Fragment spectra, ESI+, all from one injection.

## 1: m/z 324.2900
* 81.0700: 30 "C6H9+"
* 83.0856: 86 "C6H11+"
* 85.1013: 41 "C6H13+"
* 86.0610: 8 "C4H8NO+"
* 93.0708: 9 "C7H9+"
* 95.0856: 37 "C7H11+"
* 97.1012: 100 "C7H13+"
* 107.0866: 9
* 109.1011: 19 "C8H13+"
* 111.0815: 9
* 111.1168: 51 "C8H15+"
* 121.1013: 17
* 123.1168: 15
* 125.1339: 15
* 135.1170: 18
* 139.1133: 8
* 149.1345: 13
* 153.1293: 9
* 163.1500: 12
* 247.2458: 12
* 265.2562: 12
* 324.2939: 7
Assignment: The ion is C20H38NO2+. Estimated probability 0.95. RT 0.2 min.

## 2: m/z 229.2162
* 75.0442: 13 "C3H7O2+"
* 81.0700: 28 "C6H9+"
* 83.0494: 9 "C5H7O+"
* 83.0856: 35 "C6H11+"
* 85.1013: 66 "C6H13+"
* 87.0442: 12 "C4H7O2+"
* 89.0597: 100
* 93.0699: 11 "C7H9+"
* 95.0855: 34 "C7H11+"
* 97.0648: 10 "C6H9O+"
* 97.1012: 26 "C7H13+"
* 101.0597: 12 "C5H9O2+"
* 103.0753: 81 "C5H11O2+"
* 107.0854: 9 "C8H11+"
* 109.1011: 18 "C8H13+"
* 111.0806: 10 "C7H11O+"
* 117.0910: 31 "C6H13O2+"
* 121.1027: 12
* 131.1085: 11
* 135.1168: 13
* 145.1222: 8 "C8H17O2+"
* 229.2161: 76 "C14H29O2+ (precursor)"
Assignment: Ion C14H29O2+, likely [M+H]+ of C14H28O2; structure open. Likely class: Fatty Acyls. Estimated probability 0.98. RT 0.4 min.
Ranked candidates for C14H28O2 [M+H]+: Ethyl dodecanoate, CCCCCCCCCCCC(=O)OCC (0.08) | Myristic acid, CCCCCCCCCCCCCC(=O)O (0.07) | other (0.85)

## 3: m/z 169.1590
* 79.0544: 8 "C6H7+"
* 81.0700: 60 "C6H9+"
* 82.0734: 5
* 83.0856: 30 "C6H11+"
* 85.0648: 5 "C5H9O+"
* 89.0710: 18
* 91.0548: 4
* 93.0700: 8
* 95.0855: 100 "C7H11+"
* 96.0889: 11
* 97.0648: 7 "C6H9O+"
* 97.1012: 17 "C7H13+"
* 107.0856: 9 "C8H11+"
* 109.1012: 26 "C8H13+"
* 111.0816: 4
* 111.1168: 5 "C8H15+"
* 123.1165: 4
* 135.1166: 9
* 136.0868: 7
* 137.0948: 13
* 151.1122: 4
* 153.1294: 5
Assignment: Ion C11H21O+, likely [M+H]+ of C11H20O; structure open. Estimated probability 0.96. RT 0.4 min.
Ranked candidates for C11H20O [M+H]+: 10-Undecenal, C=CCCCCCCCCC=O (0.09) | 10-undecen-2-one, C=CCCCCCCCC(C)=O (0.05) | cycloundecanone, O=C1CCCCCCCCCC1 (0.03) | other (0.83)

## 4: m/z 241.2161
* 79.0544: 20 "C6H7+"
* 81.0700: 85 "C6H9+"
* 83.0856: 100 "C6H11+"
* 85.1013: 49 "C6H13+"
* 93.0699: 52 "C7H9+"
* 95.0855: 99 "C7H11+"
* 97.0647: 39 "C6H9O+"
* 97.1012: 64 "C7H13+"
* 107.0856: 49 "C8H11+"
* 109.1013: 59 "C8H13+"
* 111.0805: 37 "C7H11O+"
* 111.1166: 23 "C8H15+"
* 121.1012: 59
* 123.1167: 31
* 125.0960: 33 "C8H13O+"
* 135.1168: 78
* 139.1117: 29 "C9H15O+"
* 149.1325: 59
* 153.1276: 25 "C10H17O+"
* 163.1481: 20 "C12H19+"
* 205.1952: 81 "C15H25+"
* 223.2094: 35
Assignment: The ion is C15H29O2+. Estimated probability 1.00. RT 0.5 min.

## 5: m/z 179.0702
* 79.0551: 3
* 81.0701: 9 "C6H9+"
* 83.0499: 3
* 91.0543: 4 "C7H7+"
* 93.0699: 4 "C7H9+"
* 95.0501: 3
* 95.0856: 11 "C7H11+"
* 105.0701: 3
* 109.1011: 5
* 111.9683: 5
* 119.0494: 4 "C8H7O+"
* 119.0856: 5
* 121.0649: 7 "C8H9O+"
* 121.1026: 3
* 129.9805: 4
* 133.0648: 20 "C9H9O+"
* 133.1027: 3
* 135.0455: 3
* 155.9768: 3
* 161.0598: 100 "C10H9O2+"
* 161.1348: 3
* 162.0642: 12
Assignment: The ion is C10H11O3+. May be an in-source fragment. Estimated probability 1.00. RT 0.7 min.

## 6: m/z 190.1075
* 81.0700: 7 "C6H9+"
* 84.0809: 31 "C5H10N+"
* 85.0649: 46 "C5H9O+"
* 90.9485: 4
* 93.0699: 11 "C7H9+"
* 95.0856: 8 "C7H11+"
* 102.0914: 61 "C5H12NO+"
* 105.9630: 5
* 107.0855: 8
* 109.1013: 10
* 116.9661: 14
* 121.1010: 17
* 135.1167: 14
* 139.9820: 18
* 144.1019: 100 "C7H14NO2+"
* 145.1056: 11
* 148.0967: 24 "C6H14NO3+"
* 149.1327: 5
* 149.9616: 8
* 167.0554: 6
* 167.9773: 35
* 190.1085: 8 "C8H16NO4+ (precursor)"
Assignment: The ion is C8H16NO4+. Likely class: Carboxylic acids and derivatives. Estimated probability 0.99. RT 0.7 min.

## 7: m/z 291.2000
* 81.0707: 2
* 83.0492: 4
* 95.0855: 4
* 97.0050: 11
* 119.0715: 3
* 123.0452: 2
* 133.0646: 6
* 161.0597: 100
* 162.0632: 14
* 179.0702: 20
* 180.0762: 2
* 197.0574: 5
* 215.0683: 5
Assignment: Unknown. RT 1.0 min.

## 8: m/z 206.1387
* 76.0759: 100 "C3H10NO+"
* 79.0550: 9 "C6H7+"
* 81.0700: 48 "C6H9+"
* 83.0856: 11 "C6H11+"
* 84.9606: 9
* 85.0656: 8 "C5H9O+"
* 93.0700: 11 "C7H9+"
* 95.0855: 64 "C7H11+"
* 102.0549: 23 "C4H8NO2+"
* 107.0855: 16 "C8H11+"
* 109.1011: 35 "C8H13+"
* 116.0540: 8
* 121.1011: 11
* 123.1167: 16
* 133.1010: 11
* 135.1183: 9
* 147.1186: 8
* 149.1341: 9
* 170.1175: 19 "C9H16NO2+"
* 188.1283: 34 "C9H18NO3+"
* 189.1634: 18
* 206.1388: 78 "C9H20NO4+ (precursor)"
Assignment: The ion is C9H20NO4+. Estimated probability 1.00. RT 1.1 min.

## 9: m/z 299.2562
* 81.0700: 100 "C6H9+"
* 83.0857: 87 "C6H11+"
* 85.1013: 45 "C6H13+"
* 89.0597: 43
* 93.0708: 23 "C7H9+"
* 95.0855: 97 "C7H11+"
* 97.0659: 22
* 97.1012: 77 "C7H13+"
* 103.0765: 19
* 107.0868: 24
* 109.1012: 90 "C8H13+"
* 111.0816: 20
* 111.1168: 35 "C8H15+"
* 121.1012: 57
* 123.1182: 34
* 133.0874: 25
* 135.1184: 28
* 191.1814: 27
* 209.1930: 26
* 245.2291: 25
* 257.2507: 24
* 263.2405: 27
Assignment: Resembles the [M+H]+ spectrum of Lactobacillic acid (CCCCCCC1CC1CCCCCCCCCC(=O)O, m/z 297.2788); the precursor differs by +O -CH2. Ion C18H35O3+, neutral C18H34O3. The formula is firmer than the structure. RT 1.4 min.

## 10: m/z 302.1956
* 81.0708: 26 "C6H9+"
* 83.0863: 11 "C6H11+"
* 85.1021: 13 "C6H13+"
* 89.0602: 4 "C4H9O2+"
* 91.0547: 4
* 93.0707: 4 "C7H9+"
* 95.0855: 41 "C7H11+"
* 97.1018: 10 "C7H13+"
* 102.0913: 100 "C5H12NO+"
* 109.1013: 24 "C8H13+"
* 111.1181: 13
* 121.1025: 11
* 123.1168: 43
* 135.1178: 5
* 191.1811: 5
* 208.8850: 3
* 211.2084: 11
* 222.2583: 3
* 226.8955: 6
* 285.1903: 4
* 285.2428: 29
* 302.1956: 61 "C15H28NO5+ (precursor)"
Assignment: The ion is C15H28NO5+. Estimated probability 0.90. RT 2.1 min.

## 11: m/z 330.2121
* 81.0701: 6 "C6H9+"
* 87.0442: 8 "C4H7O2+"
* 89.0598: 100 "C4H9O2+"
* 90.0630: 5
* 95.0856: 9 "C7H11+"
* 101.0597: 83 "C5H9O2+"
* 102.0630: 5
* 107.0702: 9 "C4H11O3+"
* 109.1012: 5 "C8H13+"
* 119.0704: 5 "C5H11O3+"
* 133.0859: 53 "C6H13O3+"
* 145.0860: 51 "C7H13O3+"
* 146.0913: 5
* 151.0965: 17 "C6H15O4+"
* 163.0965: 13 "C7H15O4+"
* 195.1255: 6
* 207.1226: 16
* 251.1485: 5 "C11H23O6+"
* 269.1594: 6 "C11H25O7+"
* 313.1850: 84 "C13H29O8+"
* 313.2782: 10
* 314.1882: 16
Assignment: Ion C13H32NO8+, likely [M+NH4]+ of C13H28O8; structure open. Likely class: Glycerolipids. Estimated probability 0.99. RT 2.3 min.
Ranked candidates for C13H28O8 [M+NH4]+: OCCOCCOCCOCC(O)COCCOCCO (in silico) (0.15) | pentaerythritol ethoxylate (3/4 EO/OH), OCCOCC(COCCO)(COCCO)COCCO (0.04) | other (0.81)

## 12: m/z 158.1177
* 81.0701: 3
* 88.9685: 5
* 90.9477: 7
* 95.0855: 100 "C7H11+"
* 96.0888: 10
* 97.0076: 7
* 97.0648: 4 "C6H9O+"
* 106.9919: 5
* 107.9504: 4
* 108.9583: 2
* 112.0757: 4
* 113.9637: 8
* 123.0803: 4 "C8H11O+"
* 125.0025: 16
* 125.9610: 7
* 128.9507: 20
* 131.9742: 6
* 135.9454: 11
* 141.0910: 6 "C8H13O2+"
* 146.9613: 21
* 153.9559: 11
Assignment: Ion C8H16NO2+, likely [M+NH4]+ of C8H12O2; structure open. Estimated probability 0.93. RT 2.4 min.

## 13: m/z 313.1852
* 81.0702: 4 "C6H9+"
* 83.0863: 2
* 87.0442: 7 "C4H7O2+"
* 89.0598: 100 "C4H9O2+"
* 90.0631: 5
* 95.0856: 5 "C7H11+"
* 101.0597: 22 "C5H9O2+"
* 103.0390: 6 "C4H7O3+"
* 107.0704: 6 "C4H11O3+"
* 109.1024: 3
* 133.0859: 61 "C6H13O3+"
* 134.0892: 5
* 145.0859: 25 "C7H13O3+"
* 151.0969: 7 "C6H15O4+"
* 163.0987: 3
* 189.1149: 4
* 207.1233: 5 "C9H19O5+"
* 313.1843: 15 "C13H29O8+ (precursor)"
Assignment: Best ion formula, uncertain: C13H29O8+. Estimated probability 0.74. RT 2.4 min.

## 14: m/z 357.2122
* 83.0862: 2
* 87.0449: 7 "C4H7O2+"
* 89.0597: 100 "C4H9O2+"
* 90.0640: 5
* 90.9773: 5
* 95.0860: 4 "C7H11+"
* 101.0597: 36 "C5H9O2+"
* 107.0714: 5
* 109.1025: 4
* 133.0859: 73 "C6H13O3+"
* 134.0906: 5
* 145.0859: 27 "C7H13O3+"
* 151.0968: 8 "C6H15O4+"
* 163.0983: 5
* 177.1144: 5
* 195.1248: 4
* 207.1256: 7
* 237.0530: 2
* 301.0262: 6
* 313.1896: 5
* 341.3110: 4
* 357.2126: 10 "C15H33O9+ (precursor)"
Assignment: Ion C15H33O9+, likely [M+H]+ of C15H32O9; structure open. Estimated probability 0.99. RT 2.5 min.
Ranked candidates for C15H32O9 [M+H]+: 1,3-bis[2-[2-(2-hydroxyethoxy)ethoxy]ethoxy]propan-2-ol, OCCOCCOCCOCC(O)COCCOCCOCCO (0.10) | OCCOCCOCCOCCOCC(O)COCCOCCO (in silico) (0.07) | other (0.83)

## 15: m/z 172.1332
* 81.0700: 6 "C6H9+"
* 83.0856: 9 "C6H11+"
* 85.0649: 3
* 89.0710: 11
* 91.0542: 3
* 93.0699: 4
* 95.0855: 8 "C7H11+"
* 107.9504: 4
* 109.1012: 100 "C8H13+"
* 110.1046: 10
* 111.0804: 4 "C7H11O+"
* 119.0856: 7 "C9H11+"
* 122.0192: 11
* 125.9610: 5
* 130.9665: 7
* 132.0036: 4
* 137.0963: 6 "C9H13O+"
* 148.9770: 17
* 149.9410: 2
* 150.0142: 22
* 155.1066: 12 "C9H15O2+"
* 172.1329: 3 "C9H18NO2+ (precursor)"
Assignment: Ion C9H18NO2+, likely [M+NH4]+ of C9H14O2; structure open. Estimated probability 0.94. RT 2.5 min.

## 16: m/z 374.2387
* 87.0442: 9 "C4H7O2+"
* 89.0598: 100 "C4H9O2+"
* 90.0630: 5
* 101.0597: 26 "C5H9O2+"
* 107.0702: 4 "C4H11O3+"
* 119.0703: 2
* 133.0859: 88 "C6H13O3+"
* 134.0892: 7
* 145.0859: 27 "C7H13O3+"
* 146.0896: 3
* 151.0965: 6 "C6H15O4+"
* 163.0967: 4 "C7H15O4+"
* 177.1122: 12 "C8H17O4+"
* 189.1121: 7 "C9H17O4+"
* 195.1228: 8 "C8H19O5+"
* 207.1228: 7
* 251.1485: 5
* 269.1591: 2
* 313.1852: 3
* 357.2121: 54 "C15H33O9+"
* 358.2154: 11
Assignment: Ion C15H36NO9+, likely [M+NH4]+ of C15H32O9; structure open. Estimated probability 1.00. RT 2.6 min.
Ranked candidates for C15H32O9 [M+NH4]+: 1,3-bis[2-[2-(2-hydroxyethoxy)ethoxy]ethoxy]propan-2-ol, OCCOCCOCCOCC(O)COCCOCCOCCO (0.10) | OCCOCCOCCOCCOCC(O)COCCOCCO (in silico) (0.05) | other (0.85)

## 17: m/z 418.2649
* 87.0441: 8 "C4H7O2+"
* 89.0597: 100 "C4H9O2+"
* 90.0630: 5
* 101.0597: 27 "C5H9O2+"
* 107.0702: 3
* 133.0859: 79 "C6H13O3+"
* 134.0892: 6
* 145.0858: 26 "C7H13O3+"
* 146.0893: 3
* 151.0965: 6 "C6H15O4+"
* 163.0965: 4 "C7H15O4+"
* 177.1121: 13 "C8H17O4+"
* 189.1120: 7 "C9H17O4+"
* 195.1227: 10 "C8H19O5+"
* 207.1226: 5 "C9H19O5+"
* 239.1489: 3
* 251.1487: 5
* 313.1849: 3
* 357.2116: 2
* 401.2381: 34 "C17H37O10+"
* 402.2415: 8
Assignment: Ion C17H40NO10+, likely [M+NH4]+ of C17H36O10; structure open. Estimated probability 1.00. RT 2.6 min.
Ranked candidates for C17H36O10 [M+NH4]+: OCCOCCOCCOCCOCCOCC(O)COCCOCCO (in silico) (0.08) | OCCOCCOCCOCCOCC(O)COCCOCCOCCO (in silico) (0.07) | other (0.85)

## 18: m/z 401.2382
* 87.0441: 8 "C4H7O2+"
* 89.0598: 100 "C4H9O2+"
* 90.0630: 5
* 99.0440: 2
* 101.0597: 26
* 107.0702: 4 "C4H11O3+"
* 133.0859: 69 "C6H13O3+"
* 134.0892: 5
* 145.0859: 17
* 151.0966: 5
* 177.1120: 10 "C8H17O4+"
* 189.1120: 3
* 195.1228: 6 "C8H19O5+"
* 251.1490: 3 "C11H23O6+"
* 401.2384: 7 "C17H37O10+ (precursor)"
Assignment: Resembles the [M+H]+ spectrum of Nonaethylene glycol (OCCOCCOCCOCCOCCOCCOCCOCCOCCO, m/z 415.2538); the precursor differs by -CH2. That gives C17H36O10 ([M+H]+). The link is tentative. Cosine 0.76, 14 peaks. May be an in-source fragment of scan 17. RT 2.6 min.

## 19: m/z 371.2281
* 87.0442: 8 "C4H7O2+"
* 89.0598: 100 "C4H9O2+ (piece *CCOCCO)"
* 90.0631: 6
* 91.0583: 4
* 103.0391: 7 "C4H7O3+"
* 107.0713: 4
* 133.0859: 56 "C6H13O3+ (piece *CCOCCOCCO)"
* 134.0902: 3
* 177.1122: 14 "C8H17O4+ (piece *CCOCCOCCOCCO)"
* 371.2334: 4
Assignment: Best structure, with high confidence: Octaethylene glycol, OCCOCCOCCOCCOCCOCCOCCOCCO (C16H34O9, [M+H]+). Estimated probability 0.91. RT 2.7 min.
Ranked candidates for C16H34O9 [M+H]+: Octaethylene glycol, OCCOCCOCCOCCOCCOCCOCCOCCO (0.91) | other (0.09)

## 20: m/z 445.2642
* 87.0441: 9 "C4H7O2+"
* 89.0598: 100 "C4H9O2+"
* 90.0631: 5
* 101.0597: 19 "C5H9O2+"
* 107.0704: 3
* 133.0859: 71 "C6H13O3+"
* 134.0891: 6
* 145.0859: 16 "C7H13O3+"
* 151.0962: 2
* 177.1122: 13 "C8H17O4+"
* 189.1121: 3
* 195.1226: 6 "C8H19O5+"
* 239.1493: 3
* 251.1494: 3
* 445.2657: 4 "C19H41O11+ (precursor)"
Assignment: Ion C19H41O11+, likely [M+H]+ of C19H40O11; structure open. Likely class: Glycerolipids. Estimated probability 0.98. RT 2.8 min.

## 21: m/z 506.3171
* 87.0442: 9 "C4H7O2+"
* 89.0597: 100 "C4H9O2+"
* 90.0630: 5
* 101.0597: 17
* 107.0702: 3
* 131.0703: 2 "C6H11O3+"
* 133.0859: 82 "C6H13O3+"
* 134.0892: 6
* 145.0859: 18
* 177.1121: 15 "C8H17O4+"
* 189.1120: 7
* 195.1226: 5
* 207.1229: 2 "C9H19O5+"
* 239.1490: 5
* 251.1487: 2
* 283.1737: 2
* 295.1753: 2
* 447.3463: 4
* 489.2905: 19 "C21H45O12+"
* 490.2939: 6
Assignment: Level 3: related to the [M+NH4]+ ion of undecaethylene glycol, OCCOCCOCCOCCOCCOCCOCCOCCOCCOCCOCCO, with -CH2 (-14.0157 Da). That gives C21H44O12 ([M+NH4]+). Likely change: one CH2 fewer (demethylated form or lower homolog). Treat the relationship as a lead only. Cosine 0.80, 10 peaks. RT 2.8 min.

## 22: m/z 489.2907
* 87.0442: 9 "C4H7O2+"
* 89.0597: 100 "C4H9O2+"
* 90.0640: 4
* 99.0446: 2
* 101.0597: 17 "C5H9O2+"
* 107.0711: 3
* 131.0714: 2
* 133.0859: 77 "C6H13O3+"
* 134.0891: 6
* 145.0860: 17 "C7H13O3+"
* 177.1120: 15 "C8H17O4+"
* 189.1148: 3
* 195.1257: 4
* 445.2723: 3
* 447.3536: 4
* 448.3572: 2
Assignment: Ion C21H45O12+, likely [M+H]+ of C21H44O12; structure open. Estimated probability 0.97. RT 2.8 min.
Ranked candidates for C21H44O12 [M+H]+: OCCOCCOCCOCCOCCOCCOCC(O)COCCOCCOCCO (in silico) (0.06) | OCCOCCOCCOCCOCCOCC(O)COCCOCCOCCOCCO (in silico) (0.04) | other (0.90)

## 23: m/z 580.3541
* 87.0440: 15 "C4H7O2+"
* 89.0598: 100 "C4H9O2+"
* 90.0635: 2
* 99.0452: 9
* 101.0597: 35 "C5H9O2+"
* 107.0711: 4
* 119.0713: 3
* 133.0860: 71 "C6H13O3+"
* 134.0902: 3
* 145.0861: 36 "C7H13O3+"
* 163.0987: 11 "C10H13NO+•"
* 177.1123: 14 "C8H17O4+"
* 189.1143: 7
* 195.1249: 4
* 207.1261: 10
* 251.1522: 3
* 313.1894: 3
* 357.2187: 2
* 413.2455: 2
* 485.0242: 2
* 563.3250: 19 "C24H51O14+"
* 564.3421: 10
Assignment: Ion C24H54NO14+, likely [M+NH4]+ of C24H50O14; structure open. Estimated probability 0.98. RT 2.8 min.
Ranked candidates for C24H50O14 [M+NH4]+: OCCOCCOCCOCCOCC(O)COCCOCC(O)COCCOCCOCCOCCO (in silico) (0.12) | other (0.88)

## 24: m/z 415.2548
* 87.0449: 6 "C4H7O2+"
* 89.0598: 100 "C4H9O2+"
* 90.0639: 7
* 103.0390: 13
* 107.0714: 3
* 119.0856: 22
* 120.0899: 2
* 133.0860: 59 "C6H13O3+"
* 134.0904: 3
* 177.1122: 15 "C8H17O4+"
Assignment: [M+H]+ of C18H38O10. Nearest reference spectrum Nonaethylene glycol, C(COCCOCCO)OCCOCCOCCOCCOCCOCCO; the fit is partial, so an isomer is as likely. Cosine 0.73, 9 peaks. RT 2.8 min.

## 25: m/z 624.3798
* 75.0448: 2
* 87.0440: 14 "C4H7O2+"
* 89.0597: 100 "C4H9O2+"
* 90.0637: 4
* 99.0440: 14 "C5H7O2+"
* 101.0597: 37 "C5H9O2+"
* 107.0711: 7 "C4H11O3+"
* 119.0713: 4
* 133.0859: 76 "C6H13O3+"
* 134.0903: 3
* 145.0860: 26 "C7H13O3+"
* 163.0983: 8
* 177.1117: 14 "C8H17O4+"
* 189.1130: 12 "C9H17O4+"
* 195.1243: 3
* 207.1251: 7
* 215.1304: 2
* 239.1499: 2
* 251.1519: 3
* 447.3512: 3
* 607.3532: 19 "C26H55O15+"
* 608.3666: 4
Assignment: Ion C26H58NO15+, likely [M+NH4]+ of C26H54O15; structure open. Estimated probability 0.96. RT 2.9 min.

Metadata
Listed for the study as a whole: Homo sapiens, Propionibacterium acnes
MS platform: Q Exactive
Preparation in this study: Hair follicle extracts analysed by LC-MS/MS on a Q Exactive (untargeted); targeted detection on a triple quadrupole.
Project: hair follicles propimycin detection
